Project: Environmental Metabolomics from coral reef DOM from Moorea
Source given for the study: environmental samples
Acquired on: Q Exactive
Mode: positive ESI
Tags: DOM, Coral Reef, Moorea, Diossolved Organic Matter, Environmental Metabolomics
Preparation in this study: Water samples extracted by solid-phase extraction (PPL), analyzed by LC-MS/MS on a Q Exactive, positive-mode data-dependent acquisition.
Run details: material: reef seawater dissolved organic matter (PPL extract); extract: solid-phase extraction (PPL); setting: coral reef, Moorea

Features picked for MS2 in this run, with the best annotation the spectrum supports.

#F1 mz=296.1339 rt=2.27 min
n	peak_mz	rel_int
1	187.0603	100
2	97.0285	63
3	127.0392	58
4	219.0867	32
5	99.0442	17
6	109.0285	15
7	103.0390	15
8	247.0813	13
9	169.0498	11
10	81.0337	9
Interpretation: Ion C11H22NO8+, likely [M+NH4]+ of C11H18O8; structure open.
Fragment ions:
- 81.0337 C5H5O+
- 97.0285 C5H5O2+ (loss of C6H17NO6)
- 99.0442 C5H7O2+ (loss of C6H15NO6)
- 103.0390 C4H7O3+ (loss of C7H15NO5)
- 109.0285 C6H5O2+ (loss of C5H17NO6)
- 127.0392 C6H7O3+ (loss of C5H15NO5)
- 169.0498 C8H9O4+ (loss of C3H13NO4)
- 187.0603 C8H11O5+ (loss of C3H11NO3)
- 219.0867 C9H15O6+ (loss of C2H7NO2)
- 247.0813 C10H15O7+ (loss of CH7NO)

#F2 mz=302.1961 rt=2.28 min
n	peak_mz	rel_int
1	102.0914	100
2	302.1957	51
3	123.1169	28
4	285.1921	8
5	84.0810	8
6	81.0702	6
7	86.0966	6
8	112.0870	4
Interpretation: Ion C15H28NO5+, likely [M+H]+ of C15H27NO5; structure open.
Possible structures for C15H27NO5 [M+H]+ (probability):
- CC1(C)CC(OC(=O)CCC(=O)O)CC(C)(C)N1CCO (0.62)
- CC1(C)CC(O)CC(C)(C)N1CCOC(=O)CCC(=O)O (0.05)
- CCON1C(C)(C)CC(OC(=O)CCC(=O)O)CC1(C)C (0.04)
- CC(O)N1C(C)(C)CC(OC(=O)CCC(=O)O)CC1(C)C (0.03)
- not listed (0.26)
Fragment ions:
- 81.0702 C6H9+
- 84.0810 C5H10N+
- 86.0966 C5H12N+
- 102.0914 C5H12NO+
- 123.1169 C9H15+ (loss of C6H13NO5)
- 302.1957 precursor

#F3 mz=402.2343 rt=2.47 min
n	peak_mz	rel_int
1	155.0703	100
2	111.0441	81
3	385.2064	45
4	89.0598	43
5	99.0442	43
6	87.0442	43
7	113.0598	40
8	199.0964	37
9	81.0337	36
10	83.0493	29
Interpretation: Ion formula C16H36NO10+; adduct and structure open.
Fragment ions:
- 81.0337 C5H5O+
- 83.0493 C5H7O+
- 87.0442 C4H7O2+
- 89.0598 C4H9O2+
- 99.0442 C5H7O2+
- 111.0441 C6H7O2+
- 113.0598 C6H9O2+
- 155.0703 C8H11O3+
- 199.0964 C10H15O4+
- 385.2064 C16H33O10+ (loss of NH3)

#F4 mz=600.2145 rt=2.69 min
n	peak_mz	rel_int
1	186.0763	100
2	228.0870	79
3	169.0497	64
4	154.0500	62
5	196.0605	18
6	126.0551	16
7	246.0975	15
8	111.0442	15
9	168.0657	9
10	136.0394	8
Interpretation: Ion formula C23H38NO17+; adduct and structure open.
Fragment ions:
- 111.0442 C6H7O2+
- 126.0551 C6H8NO2+
- 136.0394 C7H6NO2+
- 154.0500 C7H8NO3+
- 168.0657 C8H10NO3+
- 169.0497 C8H9O4+
- 186.0763 C8H12NO4+
- 196.0605 C9H10NO4+
- 228.0870 C10H14NO5+
- 246.0975 C10H16NO6+

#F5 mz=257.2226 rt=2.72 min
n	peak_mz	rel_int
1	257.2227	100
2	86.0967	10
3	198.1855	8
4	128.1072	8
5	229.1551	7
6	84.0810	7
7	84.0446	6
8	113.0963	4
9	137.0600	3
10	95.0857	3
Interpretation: Ion C14H29N2O2+, likely [M+H]+ of C14H28N2O2; structure open.
Fragment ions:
- 84.0446 C4H6NO+ (loss of C10H23NO)
- 84.0810 C5H10N+ (loss of C9H19NO2)
- 86.0967 C5H12N+ (loss of C9H17NO2)
- 95.0857 C7H11+ (loss of C7H18N2O2)
- 113.0963 C7H13O+ (loss of C7H16N2O)
- 128.1072 C7H14NO+ (loss of C7H15NO)
- 137.0600 C8H9O2+ (loss of C6H20N2)
- 198.1855 C12H24NO+ (loss of C2H5NO)
- 257.2227 precursor

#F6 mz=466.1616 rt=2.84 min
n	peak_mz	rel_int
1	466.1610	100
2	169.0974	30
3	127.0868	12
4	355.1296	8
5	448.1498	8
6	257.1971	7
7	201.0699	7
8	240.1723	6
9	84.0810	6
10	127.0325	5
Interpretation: Formula C24H23N3O7 ([M+H]+), rings plus double bonds: 15. No structure assigned.
Fragment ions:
- 84.0810 C5H10N+
- 127.0868 C6H11N2O+
- 169.0974 C8H13N2O2+
- 201.0699 C16H9+
- 355.1296 C19H19N2O5+ (loss of C5H5NO2)
- 448.1498 C24H22N3O6+ (loss of H2O)
- 466.1610 precursor

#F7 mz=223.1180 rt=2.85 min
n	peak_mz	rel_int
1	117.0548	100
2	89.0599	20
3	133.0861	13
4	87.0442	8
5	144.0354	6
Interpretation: Ion C9H19O6+, likely [M+H]+ of C9H18O6; structure open.
Possible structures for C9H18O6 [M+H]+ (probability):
- methyl 2-[2-[2-(2-hydroxyethoxy)ethoxy]ethoxy]acetate, COC(=O)COCCOCCOCCO (0.22)
- 2-[2-(2-hydroxyethoxy)ethoxy]ethyl 2-methoxyacetate, COCC(=O)OCCOCCOCCO (0.12)
- not listed (0.66)
Fragment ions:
- 87.0442 C4H7O2+ (loss of C5H12O4)
- 89.0599 C4H9O2+ (loss of C5H10O4)
- 117.0548 C5H9O3+ (loss of C4H10O3)
- 133.0861 C6H13O3+ (loss of C3H6O3)

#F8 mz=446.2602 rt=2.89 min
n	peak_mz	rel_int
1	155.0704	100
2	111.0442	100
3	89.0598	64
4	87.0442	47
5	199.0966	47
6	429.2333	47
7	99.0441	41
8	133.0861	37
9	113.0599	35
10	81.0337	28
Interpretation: Ion C18H40NO11+, likely [M+NH4]+ of C18H36O11; structure open.
Fragment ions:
- 81.0337 C5H5O+
- 87.0442 C4H7O2+
- 89.0598 C4H9O2+
- 99.0441 C5H7O2+
- 111.0442 C6H7O2+
- 113.0599 C6H9O2+
- 133.0861 C6H13O3+
- 155.0704 C8H11O3+
- 199.0966 C10H15O4+
- 429.2333 C18H37O11+ (loss of NH3)

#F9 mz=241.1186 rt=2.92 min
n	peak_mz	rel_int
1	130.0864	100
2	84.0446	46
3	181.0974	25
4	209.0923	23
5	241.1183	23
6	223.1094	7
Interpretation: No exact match. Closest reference: PyroGlu-Pro, O=C1CCC(C(=O)N2CCCC2C(=O)O)N1 ([M+H]+ 227.1026), shifted by +14.0157 (+CH2). That gives C11H16N2O4 ([M+H]+). The formula is firmer than the structure.
Fragment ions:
- 84.0446 C4H6NO+ (loss of C7H11NO3)
- 130.0864 C6H12NO2+ (loss of C5H5NO2)
- 181.0974 C9H13N2O2+ (loss of C2H4O2)
- 209.0923 C10H13N2O3+ (loss of CH4O)
- 241.1183 precursor

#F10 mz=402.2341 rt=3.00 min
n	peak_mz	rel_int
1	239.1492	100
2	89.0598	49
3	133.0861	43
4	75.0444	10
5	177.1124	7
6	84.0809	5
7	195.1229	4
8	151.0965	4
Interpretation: Ion C16H36NO10+, likely [M+NH4]+ of C16H32O10; structure open.
Fragment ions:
- 75.0444 C3H7O2+
- 89.0598 C4H9O2+
- 133.0861 C6H13O3+
- 151.0965 C6H15O4+
- 177.1124 C8H17O4+
- 195.1229 C8H19O5+
- 239.1492 C10H23O6+ (loss of C6H13NO4)

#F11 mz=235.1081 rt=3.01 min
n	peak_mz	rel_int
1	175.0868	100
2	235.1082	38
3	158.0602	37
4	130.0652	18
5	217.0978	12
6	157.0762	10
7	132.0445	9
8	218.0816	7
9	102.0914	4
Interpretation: Ion C12H15N2O3+, likely [M+H]+ of C12H14N2O3; structure open.
Possible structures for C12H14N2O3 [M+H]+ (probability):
- COC(=O)C(N)CC1C(=O)Nc2ccccc21 (in silico) (0.15)
- COC(=O)CC1c2ccccc2NC(=O)C1N (0.05)
- COC(=O)C1CC2c3ccccc3NOC2N1 (0.05)
- COC(=O)C1CC2(O)c3ccccc3NC2N1 (0.05)
- not listed (0.70)
Fragment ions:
- 130.0652 C9H8N+ (loss of C3H7NO3)
- 132.0445 C8H6NO+ (loss of C4H9NO2)
- 157.0762 C10H9N2+ (loss of C2H6O3)
- 158.0602 C10H8NO+ (loss of C2H7NO2)
- 175.0868 C10H11N2O+ (loss of C2H4O2)
- 217.0978 C12H13N2O2+ (loss of H2O)
- 218.0816 C12H12NO3+ (loss of NH3)
- 235.1082 precursor

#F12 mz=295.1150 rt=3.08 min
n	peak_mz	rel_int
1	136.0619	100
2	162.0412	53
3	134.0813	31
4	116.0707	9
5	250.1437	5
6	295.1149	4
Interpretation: Ion C11H15N6O4+, likely [M+H]+ of C11H14N6O4; structure open.
Possible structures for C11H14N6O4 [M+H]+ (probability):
- COC(=O)C(NC(=O)Nc1ncnc2nc[nH]c12)C(C)O (in silico) (0.21)
- not listed (0.79)
Fragment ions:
- 116.0707 C5H10NO2+ (loss of C6H5N5O2)
- 134.0813 C5H12NO3+ (loss of C6H3N5O)
- 136.0619 C5H6N5+ (loss of C6H9NO4)
- 162.0412 C6H4N5O+ (loss of C5H11NO3)
- 295.1149 precursor

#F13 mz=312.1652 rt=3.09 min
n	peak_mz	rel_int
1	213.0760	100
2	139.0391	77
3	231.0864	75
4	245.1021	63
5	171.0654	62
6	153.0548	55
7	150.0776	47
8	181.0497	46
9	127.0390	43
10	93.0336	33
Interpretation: Ion C12H26NO8+, likely [M+NH4]+ of C12H22O8; structure open.
Fragment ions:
- 93.0336 C6H5O+
- 127.0390 C6H7O3+ (loss of C6H19NO5)
- 139.0391 C7H7O3+ (loss of C5H19NO5)
- 153.0548 C8H9O3+ (loss of C4H17NO5)
- 171.0654 C8H11O4+ (loss of C4H15NO4)
- 181.0497 C9H9O4+ (loss of C3H17NO4)
- 213.0760 C10H13O5+ (loss of C2H13NO3)
- 231.0864 C10H15O6+ (loss of C2H11NO2)
- 245.1021 C11H17O6+ (loss of CH9NO2)

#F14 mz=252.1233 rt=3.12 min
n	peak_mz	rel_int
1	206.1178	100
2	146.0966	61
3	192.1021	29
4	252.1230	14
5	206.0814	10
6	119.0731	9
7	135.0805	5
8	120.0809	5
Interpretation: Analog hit: a known compound | CC(NC(Cc1ccccc1)C(=O)O)C(=O)O | [M+H]+ | delta +14.0157 | +CH2. That gives C13H17NO4 ([M+H]+). Suggests one more CH2 (methylated form or homolog). The link is tentative.
Fragment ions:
- 120.0809 C8H10N+ (loss of C5H8O4)
- 146.0966 C10H12N+ (loss of C3H6O4)
- 192.1021 C11H14NO2+ (loss of C2H4O2)
- 206.1178 C12H16NO2+ (loss of CH2O2)
- 252.1230 precursor

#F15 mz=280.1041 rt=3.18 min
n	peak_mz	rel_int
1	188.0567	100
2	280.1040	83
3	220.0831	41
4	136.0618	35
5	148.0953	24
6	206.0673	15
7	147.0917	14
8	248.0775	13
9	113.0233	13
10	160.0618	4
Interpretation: Ion C11H14N5O4+, likely [M+H]+ of C11H13N5O4; structure open. Likely class: Carboxylic acids and derivatives.
Possible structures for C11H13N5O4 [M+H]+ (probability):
- COC(=O)CC(Nc1ncnc2nc[nH]c12)C(=O)OC (in silico) (0.17)
- not listed (0.83)
Fragment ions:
- 113.0233 C5H5O3+ (loss of C6H9N5O)
- 136.0618 C5H6N5+ (loss of C6H8O4)
- 147.0917 C9H11N2+ (loss of C2H3N3O4)
- 160.0618 C7H6N5+ (loss of C4H8O4)
- 188.0567 C8H6N5O+ (loss of C3H8O3)
- 206.0673 C8H8N5O2+ (loss of C3H6O2)
- 220.0831 C9H10N5O2+ (loss of C2H4O2)
- 248.0775 C10H10N5O3+ (loss of CH4O)
- 280.1040 precursor

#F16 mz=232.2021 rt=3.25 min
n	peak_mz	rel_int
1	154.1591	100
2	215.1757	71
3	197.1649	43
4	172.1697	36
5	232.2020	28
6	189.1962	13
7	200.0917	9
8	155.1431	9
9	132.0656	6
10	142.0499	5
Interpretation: Ion C11H26N3O2+, likely [M+H]+ of C11H25N3O2; structure open.
Fragment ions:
- 154.1591 C10H20N+ (loss of CH6N2O2)
- 155.1431 C10H19O+ (loss of CH7N3O)
- 172.1697 C10H22NO+ (loss of CH4N2O)
- 189.1962 C10H25N2O+ (loss of HNCO)
- 197.1649 C11H21N2O+ (loss of H2O + NH3)
- 215.1757 C11H23N2O2+ (loss of NH3)
- 232.2020 precursor

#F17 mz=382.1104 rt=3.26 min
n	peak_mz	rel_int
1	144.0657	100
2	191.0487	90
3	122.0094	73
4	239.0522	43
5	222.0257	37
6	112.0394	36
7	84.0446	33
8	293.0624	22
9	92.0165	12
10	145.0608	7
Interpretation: Ion C13H24N3O6S2+, likely [M+H]+ of C13H23N3O6S2; structure open.
Fragment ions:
- 84.0446 C4H6NO+
- 92.0165 C2H6NOS+
- 112.0394 C5H6NO2+
- 144.0657 C6H10NO3+
- 145.0608 C5H9N2O3+
- 191.0487 C6H11N2O3S+ (loss of C7H13NO3S)
- 222.0257 C7H12NO3S2+ (loss of C6H12N2O3)
- 239.0522 C7H15N2O3S2+ (loss of C6H9NO3)
- 293.0624 C10H17N2O4S2+ (loss of C3H7NO2)

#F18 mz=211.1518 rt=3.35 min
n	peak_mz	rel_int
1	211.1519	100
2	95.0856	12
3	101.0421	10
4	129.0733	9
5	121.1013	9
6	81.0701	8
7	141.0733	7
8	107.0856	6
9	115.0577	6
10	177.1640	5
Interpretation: Ion formula C13H23S+; adduct and structure open.
Fragment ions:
- 81.0701 C6H9+ (loss of C7H14S)
- 95.0856 C7H11+ (loss of C6H12S)
- 101.0421 C5H9S+ (loss of C8H14)
- 107.0856 C8H11+ (loss of C5H12S)
- 115.0577 C6H11S+ (loss of C7H12)
- 121.1013 C9H13+ (loss of C4H10S)
- 129.0733 C7H13S+ (loss of C6H10)
- 141.0733 C8H13S+ (loss of C5H10)
- 177.1640 C13H21+ (loss of H2S)
- 211.1519 precursor

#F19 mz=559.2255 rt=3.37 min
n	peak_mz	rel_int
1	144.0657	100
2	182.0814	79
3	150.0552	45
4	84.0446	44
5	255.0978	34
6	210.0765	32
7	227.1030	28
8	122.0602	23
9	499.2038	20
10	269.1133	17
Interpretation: Ion C23H35N4O12+, likely [M+H]+ of C23H34N4O12; structure open.
Fragment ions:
- 84.0446 C4H6NO+
- 122.0602 C7H8NO+
- 144.0657 C6H10NO3+
- 150.0552 C8H8NO2+
- 182.0814 C9H12NO3+
- 210.0765 C10H12NO4+
- 227.1030 C10H15N2O4+
- 255.0978 C11H15N2O5+
- 269.1133 C12H17N2O5+
- 499.2038 C21H31N4O10+ (loss of C2H4O2)

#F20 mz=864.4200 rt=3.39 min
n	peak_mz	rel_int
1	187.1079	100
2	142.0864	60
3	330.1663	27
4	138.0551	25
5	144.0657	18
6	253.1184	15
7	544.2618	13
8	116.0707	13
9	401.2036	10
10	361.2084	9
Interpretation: Ion C36H62N7O17+, likely [M+H]+ of C36H61N7O17; structure open.
Fragment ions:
- 116.0707 C5H10NO2+
- 138.0551 C7H8NO2+
- 142.0864 C7H12NO2+
- 144.0657 C6H10NO3+
- 187.1079 C8H15N2O3+
- 253.1184 C12H17N2O4+
- 330.1663 C14H24N3O6+
- 361.2084 C15H29N4O6+
- 401.2036 C17H29N4O7+

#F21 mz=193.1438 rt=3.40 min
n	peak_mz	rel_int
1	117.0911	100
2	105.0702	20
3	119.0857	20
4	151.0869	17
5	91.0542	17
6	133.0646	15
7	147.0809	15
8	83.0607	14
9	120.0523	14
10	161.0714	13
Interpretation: Ion C9H21O4+, likely [M+H]+ of C9H20O4; structure open.
Fragment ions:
- 91.0542 C7H7+ (loss of C2H14O4)
- 105.0702 C8H9+ (loss of CH12O4)
- 117.0911 C6H13O2+ (loss of C3H8O2)

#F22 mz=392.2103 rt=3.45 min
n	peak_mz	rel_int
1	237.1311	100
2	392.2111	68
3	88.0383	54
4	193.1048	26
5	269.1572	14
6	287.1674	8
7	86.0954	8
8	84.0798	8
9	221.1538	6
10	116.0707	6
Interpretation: No annotation.

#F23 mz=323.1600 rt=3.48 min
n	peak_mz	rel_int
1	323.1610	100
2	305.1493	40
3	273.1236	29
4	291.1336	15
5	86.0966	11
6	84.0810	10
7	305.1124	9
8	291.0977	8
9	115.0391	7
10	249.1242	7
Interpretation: Ion formula C16H23N2O5+; adduct and structure open.
Fragment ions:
- 84.0810 C5H10N+
- 86.0966 C5H12N+
- 115.0391 C5H7O3+
- 249.1242 C13H17N2O3+ (loss of C3H6O2)
- 273.1236 C15H17N2O3+ (loss of CH6O2)
- 291.1336 C15H19N2O4+ (loss of CH4O)
- 305.1493 C16H21N2O4+ (loss of H2O)
- 323.1610 precursor

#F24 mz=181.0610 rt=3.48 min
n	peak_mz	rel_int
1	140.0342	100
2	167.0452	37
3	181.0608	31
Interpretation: Ion formula C8H9N2O3+; adduct and structure open.
Fragment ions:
- 140.0342 C6H6NO3+ (loss of C2H3N)
- 167.0452 C7H7N2O3+ (loss of CH2)
- 181.0608 precursor

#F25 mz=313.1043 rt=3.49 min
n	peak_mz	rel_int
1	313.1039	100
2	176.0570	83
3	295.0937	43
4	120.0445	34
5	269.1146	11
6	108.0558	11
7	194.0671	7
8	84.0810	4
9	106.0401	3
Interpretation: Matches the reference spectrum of Pteroic acid. Formula C14H12N6O3, ion [M+H]+, structure Nc1nc(=O)c2nc(CNc3ccc(C(=O)O)cc3)cnc2[nH]1.
Fragment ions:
- 106.0401 C5H4N3+
- 108.0558 C5H6N3+
- 120.0445 C7H6NO+ (loss of C7H7N5O2)
- 176.0570 C7H6N5O+ (*Cc1cnc2[nH]c(N)nc(=O)c2n1)
- 194.0671 C7H8N5O2+ (loss of C7H5NO)
- 269.1146 C13H13N6O+ (loss of CO2)
- 295.0937 C14H11N6O2+ (loss of H2O)
- 313.1039 precursor

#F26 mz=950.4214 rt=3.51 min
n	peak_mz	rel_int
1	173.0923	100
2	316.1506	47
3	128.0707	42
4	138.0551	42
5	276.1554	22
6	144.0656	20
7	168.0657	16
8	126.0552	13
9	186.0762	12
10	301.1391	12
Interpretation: Ion C39H64N7O20+, likely [M+H]+ of C39H63N7O20; structure open.
Fragment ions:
- 126.0552 C6H8NO2+
- 128.0707 C6H10NO2+
- 138.0551 C7H8NO2+
- 144.0656 C6H10NO3+
- 168.0657 C8H10NO3+
- 173.0923 C7H13N2O3+
- 186.0762 C8H12NO4+
- 276.1554 C11H22N3O5+
- 301.1391 C13H21N2O6+
- 316.1506 C13H22N3O6+

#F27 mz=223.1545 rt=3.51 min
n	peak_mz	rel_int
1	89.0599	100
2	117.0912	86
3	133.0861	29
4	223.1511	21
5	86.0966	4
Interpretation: Ion formula C10H23O5+; adduct and structure open.
Fragment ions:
- 89.0599 C4H9O2+ (loss of C6H14O3)
- 117.0912 C6H13O2+ (loss of C4H10O3)
- 133.0861 C6H13O3+ (loss of C4H10O2)

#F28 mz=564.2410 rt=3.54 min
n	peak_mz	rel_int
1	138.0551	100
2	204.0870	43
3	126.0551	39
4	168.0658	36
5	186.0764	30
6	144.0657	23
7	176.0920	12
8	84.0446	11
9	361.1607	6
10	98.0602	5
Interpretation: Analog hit: (NAG)(anNAM)-A | CC(=O)NC1C(OC2C3COC(O3)C(NC(C)=O)C2OC(C)C(=O)NC(C)C(=O)O)OC(CO)C(O)C1O | [M+H]+ | delta +14.0157 | +CH2. Ion C23H38N3O13+, neutral C23H37N3O13. Most simply one more CH2 (methylated form or homolog), position undetermined. The scaffold is a hypothesis.
Fragment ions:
- 84.0446 C4H6NO+
- 98.0602 C5H8NO+
- 126.0551 C6H8NO2+
- 138.0551 C7H8NO2+
- 144.0657 C6H10NO3+
- 168.0658 C8H10NO3+
- 186.0764 C8H12NO4+
- 204.0870 C8H14NO5+
- 361.1607 C15H25N2O8+

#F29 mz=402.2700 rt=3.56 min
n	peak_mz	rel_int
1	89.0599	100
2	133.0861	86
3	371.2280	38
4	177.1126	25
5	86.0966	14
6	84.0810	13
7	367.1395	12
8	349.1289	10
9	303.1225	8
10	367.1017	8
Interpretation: Ion C17H40NO9+, likely [M+NH4]+ of C17H36O9; structure open. Likely class: Organooxygen compounds.
Fragment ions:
- 89.0599 C4H9O2+
- 133.0861 C6H13O3+
- 177.1126 C8H17O4+
- 371.2280 C16H35O9+ (loss of CH5N)

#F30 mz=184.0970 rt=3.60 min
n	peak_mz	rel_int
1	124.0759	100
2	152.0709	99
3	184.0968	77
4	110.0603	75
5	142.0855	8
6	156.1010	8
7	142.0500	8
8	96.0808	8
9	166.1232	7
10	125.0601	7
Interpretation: Ion C9H14NO3+, likely [M+H]+ of C9H13NO3; structure open.
Fragment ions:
- 96.0808 C6H10N+ (loss of C3H4O3)
- 110.0603 C6H8NO+ (loss of C3H6O2)
- 124.0759 C7H10NO+ (loss of C2H4O2)
- 125.0601 C7H9O2+ (loss of C2H5NO)
- 142.0500 C6H8NO3+ (loss of C3H6)
- 142.0855 C7H12NO2+ (loss of C2H2O)
- 152.0709 C8H10NO2+ (loss of CH4O)
- 184.0968 precursor
